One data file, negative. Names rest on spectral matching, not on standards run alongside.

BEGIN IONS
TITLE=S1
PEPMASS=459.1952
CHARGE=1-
88.039 33
146.081 11
218.105 100 C9H16NO5-
459.190 24
END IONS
The ion is C18H32N2NaO10-. This ion alone may not settle the call. Confidence 0.98. RT 4.5 min.

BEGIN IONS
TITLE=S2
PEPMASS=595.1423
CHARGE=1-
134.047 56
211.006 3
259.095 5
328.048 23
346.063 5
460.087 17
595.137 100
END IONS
The ion is C20H24N10O10P-. Confidence 0.99. RT 5.7 min.

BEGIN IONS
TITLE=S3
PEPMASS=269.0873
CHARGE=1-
43.020 7
59.014 7 C2H3O2-
71.016 7
89.024 100 C3H5O3-
END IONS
The ion is C9H17O9-. Confidence 0.99. RT 4.1 min.

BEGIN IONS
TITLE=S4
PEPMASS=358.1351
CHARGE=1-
59.013 27 C2H3O2-
71.014 14 C3H3O2-
74.026 25 C2H4NO2-
89.024 100 C3H5O3-
101.026 16
113.026 8 C5H5O3-
118.052 60 C4H8NO3-
119.036 10 C4H7O4-
131.035 6 C5H7O4-
149.045 23 C5H9O5-
END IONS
The ion is C12H24NO11-. Confidence 0.91. RT 5.7 min.

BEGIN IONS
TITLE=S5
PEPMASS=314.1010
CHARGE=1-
72.992 8 C2HO3-
74.027 25
78.960 12
82.040 60 C3H4N3-
99.008 100 C4H3O3-
110.990 12
118.052 54 C4H8NO3-
131.085 12
138.064 12
164.043 12
164.050 8
173.096 70
182.059 66
END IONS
The ion is C12H16N3O7-. Confidence 0.99. RT 5.7 min.

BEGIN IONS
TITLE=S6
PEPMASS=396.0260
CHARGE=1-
59.013 17
60.020 9
141.015 100
142.021 67 C5H2F2N3-
150.016 39
232.020 50
END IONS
Formula only (level 4): ion C16H9F3N3O4S-; adduct uncertain. RT 5.1 min.

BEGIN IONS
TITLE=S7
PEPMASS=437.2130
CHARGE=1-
88.040 62 C3H6NO2-
146.082 12 C6H12NO3-
218.105 100 C9H16NO5-
END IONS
The ion is C18H33N2O10-. Confidence 1.00. RT 4.5 min.

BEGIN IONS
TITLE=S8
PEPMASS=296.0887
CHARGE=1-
74.024 71 C2H4NO2-
109.039 13
118.050 100 C4H8NO3-
137.032 10
137.044 10
154.065 10 C11H8N-
155.045 61 C6H7N2O3-
END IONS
The ion is C12H14N3O6-. This ion alone may not settle the call. Confidence 0.94. RT 5.8 min.

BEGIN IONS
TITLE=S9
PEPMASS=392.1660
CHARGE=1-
59.016 14
88.040 5 C3H6NO2-
89.025 7 C3H5O3-
100.040 20 C4H6NO2-
101.022 8
119.036 7 C4H7O4-
127.087 14 C6H11N2O-
171.078 100 C7H11N2O3-
392.160 5
END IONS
Likely formula C15H27N3O9 ([M-H]-, ion C15H26N3O9-). Class: Organooxygen compounds. Confidence 0.99. RT 6.1 min.
Possible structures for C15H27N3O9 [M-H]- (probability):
- 0.09 CC(=O)NC1C(OC(C)C(N)C(=O)NC(C)C(=O)O)OC(CO)C(O)C1O (in silico)
- 0.05 CC(=O)NC1C(OC(C)C(NC(=O)C(C)N)C(=O)O)OC(CO)C(O)C1O (in silico)
- 0.86 not listed

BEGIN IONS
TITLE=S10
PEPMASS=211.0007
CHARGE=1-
78.958 100 O3P-
96.969 17 H2O4P-
138.980 8 C2H4O5P- (C3H4O2 lost)
211.000 6 precursor
END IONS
Likely formula C5H9O7P ([M-H]-, ion C5H8O7P-). Confidence 0.98. RT 5.5 min.

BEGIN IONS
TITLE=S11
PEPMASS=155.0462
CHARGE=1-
40.020 6 C2H2N-
44.999 8 CHO2-
59.014 55 C2H3O2- (C4H4N2O lost)
66.035 11 C4H4N- (C2H3NO3 lost)
67.032 8
68.015 6 C3H2NO- (C3H5NO2 lost)
72.996 33
76.970 14
81.047 70 C4H5N2- (C2H2O3 lost)
93.047 100 C5H5N2- (CH2O3 lost)
109.042 46 C5H5N2O- (CH2O2 lost)
137.034 11
END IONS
The ion is C6H7N2O3-. Confidence 1.00. RT 5.9 min.

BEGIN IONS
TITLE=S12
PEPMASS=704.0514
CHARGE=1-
114.053 17 C3H7F3N-
141.018 40
196.058 100
223.025 20
251.101 19
278.057 34
305.025 38
360.061 67
387.029 17
442.066 35
END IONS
Ion C18H21F3N3O23-; neutral C18H22F3N3O23, RDBE 8; structure open. RT 5.0 min.

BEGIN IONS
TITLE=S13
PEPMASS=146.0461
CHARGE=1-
41.005 38
41.999 6 CNO-
43.020 100 C2H3O-
44.019 6
58.033 14
72.050 9
74.026 38 C2H4NO2- (C3H4O2 lost)
84.045 9 C4H6NO- (CH2O3 lost)
END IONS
The ion is C5H8NO4-. Possibly formed in the source. Confidence 1.00. RT 4.4 min.

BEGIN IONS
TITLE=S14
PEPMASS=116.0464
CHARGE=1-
40.007 33
41.018 70
55.031 42 C2H3N2- (CH3NO2 lost)
74.024 100 C2H4NO2- (CH2N2 lost)
END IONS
The ion is C3H6N3O2-. Confidence 1.00. RT 5.7 min.

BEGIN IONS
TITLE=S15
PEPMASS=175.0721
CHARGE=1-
40.019 5 C2H2N-
41.999 5 CNO-
58.034 73
59.015 10 C2H3O2-
69.044 5 C3H5N2-
73.029 5 C3H5O2-
74.024 100 C2H4NO2-
83.026 76 C3H3N2O- (C3H8O3 lost)
84.043 10
85.036 5
85.069 5
87.059 36
97.019 10
99.010 5 C4H3O3- (C2H8N2O lost)
111.060 10
113.036 39 C4H5N2O2- (C2H6O2 lost)
113.071 10
END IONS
Likely formula C6H12N2O4 ([M-H]-, ion C6H11N2O4-). Confidence 0.95. RT 6.1 min.
Possible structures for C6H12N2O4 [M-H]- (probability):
- 0.35 Glycyl-dl-threonine, CC(O)C(NC(=O)CN)C(=O)O
- 0.05 H-Thr-Gly-OH, CC(O)C(N)C(=O)NCC(=O)O
- 0.60 not listed

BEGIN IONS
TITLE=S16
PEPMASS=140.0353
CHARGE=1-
41.003 14 C2HO- (C4H5NO2 lost)
41.999 15 CNO- (C5H6O2 lost)
42.036 5 C2H4N- (C4H2O3 lost)
43.020 21
50.004 7 C3N- (C3H6O3 lost)
55.020 7 C3H3O- (C3H3NO2 lost)
58.027 5
58.031 5
59.015 7 C2H3O2- (C4H3NO lost)
68.015 100 C3H2NO- (C3H4O2 lost)
70.030 90 C3H4NO- (C3H2O2 lost)
END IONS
Likely formula C6H7NO3 ([M-H]-, ion C6H6NO3-). Confidence 0.93. RT 4.2 min.

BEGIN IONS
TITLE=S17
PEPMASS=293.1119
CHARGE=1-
72.009 8 C2H2NO2-
74.023 12
84.048 12
91.057 15
96.958 8
99.059 8
103.056 15 C8H7-
109.042 26 C5H5N2O-
118.063 8
122.047 12 C3H8NO4-
127.051 49 C5H7N2O2-
128.038 78
147.045 86 C9H7O2-
164.070 100
171.094 12 C11H11N2-
174.100 12
185.071 8 C11H9N2O-
257.081 8
END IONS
C14H18N2O5, [M-H]-: Glutamylphenylalanine or an isomer (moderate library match). NC(CCC(=O)NC(Cc1ccccc1)C(=O)O)C(=O)O. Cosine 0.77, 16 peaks. RT 5.8 min.

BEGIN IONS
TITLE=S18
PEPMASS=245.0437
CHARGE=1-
78.958 100 O3P-
96.971 9 H2O4P-
100.023 5
152.996 46 C3H6O5P- (C3H8O3 lost)
171.008 26
END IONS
The ion is C6H14O8P-. Confidence 1.00. RT 5.8 min.

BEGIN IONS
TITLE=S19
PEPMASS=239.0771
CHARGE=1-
59.013 100 C2H3O2-
71.015 33 C3H3O2-
85.028 8 C4H5O2-
89.024 33 C3H5O3-
101.023 9 C4H5O3-
END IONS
The ion is C8H15O8-. Confidence 0.99. RT 5.7 min.
Possible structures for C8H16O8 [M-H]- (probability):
- 0.11 2-(2,2-dihydroxyethoxy)-6-(hydroxymethyl)oxane-3,4,5-triol, OCC1OC(OCC(O)O)C(O)C(O)C1O
- 0.06 glycero-galacto-Octulose, OCC(O)C1OC(O)(CO)C(O)C(O)C1O
- 0.05 2-(1,2-dihydroxyethoxy)-6-(hydroxymethyl)oxane-3,4,5-triol, OCC(O)OC1OC(CO)C(O)C(O)C1O
- 0.04 6-(1,2,3-trihydroxypropyl)oxane-2,3,4,5-tetrol, OCC(O)C(O)C1OC(O)C(O)C(O)C1O
- 0.74 not listed

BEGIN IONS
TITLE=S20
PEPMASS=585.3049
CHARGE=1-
78.959 3 O3P-
152.996 8 C3H6O5P-
192.044 5
236.044 3
241.007 5
269.244 8
315.047 10
405.232 3 C23H33O6-
405.249 5 C20H37O8-
423.245 3
583.455 3
585.300 100 precursor
END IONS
The ion is C26H50O12P-. Confidence 1.00. RT 4.1 min.

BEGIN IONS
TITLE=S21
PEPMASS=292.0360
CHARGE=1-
44.014 13 CH2NO-
61.988 26
71.015 19 C3H3O2-
71.050 6 C4H7O-
71.053 13
88.040 100 C3H6NO2-
116.071 19 C5H10NO2-
130.089 6
146.087 67
218.105 32
END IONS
The ion is C8H16Cl2NO6-. This ion alone may not settle the call. Confidence 0.95. RT 4.5 min.

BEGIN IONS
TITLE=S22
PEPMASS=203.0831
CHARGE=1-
74.026 25 C2H4NO2-
116.050 100 C8H6N- (C3H5NO2 lost)
142.067 23 C10H8N- (CH3NO2 lost)
END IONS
The ion is C11H11N2O2-. Confidence 1.00. RT 4.1 min.

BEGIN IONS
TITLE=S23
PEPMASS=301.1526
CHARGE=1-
85.032 13
87.058 66
88.041 100 C3H6NO2-
105.021 13 C4HN4-
115.089 26
118.050 39 C4H8NO3-
119.049 26 C8H7O-
124.042 26
141.067 13 C6H9N2O2-
158.097 26 C11H12N-
159.076 39
159.088 13 C5H11N4O2-
186.131 39
END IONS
Likely formula C12H22N4O5 ([M-H]-, ion C12H21N4O5-). Confidence 0.97. RT 5.8 min.
Possible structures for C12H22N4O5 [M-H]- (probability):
- 0.39 CC(N)C(=O)NC(C)C(=O)NC(C)C(=O)NC(C)C(=O)O
- 0.61 not listed

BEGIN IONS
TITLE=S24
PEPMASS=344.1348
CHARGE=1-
59.015 23 C2H3O2-
71.014 17 C3H3O2-
89.026 34
103.056 5 C8H7-
113.026 7 C5H5O3-
147.048 24
164.072 100 C9H10NO2-
END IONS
The ion is C15H22NO8-. Confidence 0.97. RT 4.1 min.
Possible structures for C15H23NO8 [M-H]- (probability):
- 0.34 NC(Cc1ccccc1)C(=O)OC(O)C(O)C(O)C(O)C(O)CO
- 0.08 O=C(O)C(Cc1ccccc1)NC(O)C(O)C(O)C(O)C(O)CO
- 0.58 not listed

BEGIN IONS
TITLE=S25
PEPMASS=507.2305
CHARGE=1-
61.990 17
74.020 17
74.027 17
100.040 17 C4H6NO2-
101.026 33
104.030 17
118.052 50 C4H8NO3-
119.028 17
141.072 17 C11H9-
160.041 17 C9H6NO2-
165.045 17
181.091 17
195.115 17 C10H15N2O2-
199.109 17 C9H15N2O3-
215.065 33
224.143 17 C16H18N-
256.129 100 C11H18N3O4-
270.146 33 C12H20N3O4-
286.148 83
303.045 17
314.180 17 C12H28NO8-
507.230 99 precursor
END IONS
The ion is C20H35N4O11-. This ion alone may not settle the call. Confidence 0.94. RT 5.9 min.

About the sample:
Source: Homo sapiens
MS platform: ABI Sciex 6600 TripleTOF
Preparation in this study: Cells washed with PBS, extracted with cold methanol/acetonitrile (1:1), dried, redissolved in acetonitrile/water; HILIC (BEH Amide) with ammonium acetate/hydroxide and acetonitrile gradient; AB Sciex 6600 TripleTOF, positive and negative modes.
Study design: Untargeted metabolomics of wild-type and circLARP2-deficient (CRISPR knockout) PLC hepatocellular carcinoma cells. The study asks how loss of this circular RNA changes cellular metabolism and lipid content.
Genotype: wild type
Material: Cultured cells
Strain: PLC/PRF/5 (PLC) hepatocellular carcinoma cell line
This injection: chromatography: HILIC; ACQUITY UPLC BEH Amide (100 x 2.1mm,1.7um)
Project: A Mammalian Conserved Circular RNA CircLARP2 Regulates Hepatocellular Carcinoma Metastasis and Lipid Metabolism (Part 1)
